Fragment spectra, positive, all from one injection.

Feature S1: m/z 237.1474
# strong, 10-100%
237.146 [C14H21O3+ (precursor)] / 219.136 [C14H19O2+ (loss of H2O)] / 201.126 [C14H17O+ (loss of 2 H2O)] / 191.142 [C13H19O+ (loss of CH2O2)] / 191.106 [C12H15O2+ (loss of C2H6O)] / 179.106 [C11H15O2+ (loss of C3H6O)] / 177.126 [C12H17O+ (loss of C2H4O2)] / 177.090 [C11H13O2+ (loss of C3H8O)] / 173.095 [C12H13O+ (loss of C2H8O2)] / 163.111 [C11H15O+ (loss of C3H6O2)] / 163.074 [C10H11O2+ (loss of C4H10O)] / 159.116 [C12H15+ (loss of C2H6O3)] / 149.095 [C10H13O+ (loss of C4H8O2)] / 145.100 [C11H13+ (loss of C3H8O3)] / 137.095 [C9H13O+] / 135.080 [C9H11O+] / 131.085 [C10H11+] / 123.080 [C8H11O+] / 121.100 [C9H13+] / 119.085 [C9H11+] / 111.043 [C6H7O2+] / 107.085 [C8H11+]
Annotation: The ion is C14H21O3+. Retention time: 6.5 min.

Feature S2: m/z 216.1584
# strong, 10-100%
199.132 [C11H19O3+ (loss of NH3)] / 184.132 [C10H18NO2+ (loss of CH4O)] / 181.121 [C11H17O2+ (loss of H2O + NH3)] / 156.137 [C9H18NO+ (loss of C2H4O2)] / 153.127 [C10H17O+ (loss of CH5NO2)] / 135.116 [C10H15+ (loss of CH7NO3)] / 97.064 [C6H9O+] / 85.064 [C5H9O+] / 79.054 [C6H7+] / 69.070 [C5H9+] / 57.070 [C4H9+]
# weak, 0-10%
166.122 [C10H16NO+ (loss of CH6O2)] / 163.147 / 163.111 [C11H15O+ (loss of 2 H2O + NH3)] / 139.111 [C9H15O+ (loss of C2H7NO2)] / 121.101 [C9H13+ (loss of C2H9NO3)] / 111.116 [C8H15+] / 107.085 [C8H11+] / 93.069 [C7H9+] / 86.096 / 83.085 [C6H11+] / 81.069 [C6H9+]
Annotation: The ion is C11H22NO3+. Retention time: 6.5 min.

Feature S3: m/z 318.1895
# strong, 10-100%
286.126 / 283.153 [C15H23O5+ (loss of H2O + NH3)] / 269.137 [C14H21O5+ (loss of CH7NO)] / 258.131 / 258.110 / 251.126 [C14H19O4+ (loss of CH9NO2)] / 244.116 [C11H18NO5+ (loss of C4H10O)] / 237.111 [C13H17O4+ (loss of C2H11NO2)] / 219.100 [C13H15O3+ (loss of C2H13NO3)] / 201.090 [C13H13O2+] / 191.106 [C12H15O2+] / 173.095 [C12H13O+] / 155.105 [C9H15O2+] / 141.090 [C8H13O2+] / 137.095 [C9H13O+] / 129.054 [C6H9O3+] / 123.079 [C8H11O+] / 115.038 [C5H7O3+] / 101.059 [C5H9O2+]
# weak, 0-10%
233.116 [C14H17O3+ (loss of CH11NO3)] / 177.089 / 119.085 [C9H11+]
Annotation: Ion C15H28NO6+, likely [M+NH4]+ of C15H24O6; structure open. Retention time: 6.5 min.

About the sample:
Source given for the study: environmental samples
Preparation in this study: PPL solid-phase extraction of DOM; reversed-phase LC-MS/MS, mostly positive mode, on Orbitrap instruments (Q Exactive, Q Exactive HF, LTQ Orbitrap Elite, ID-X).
This injection: material: algae extract 45% in marine DOM; extract: PPL solid-phase extraction; method: laboratory 30
Dataset: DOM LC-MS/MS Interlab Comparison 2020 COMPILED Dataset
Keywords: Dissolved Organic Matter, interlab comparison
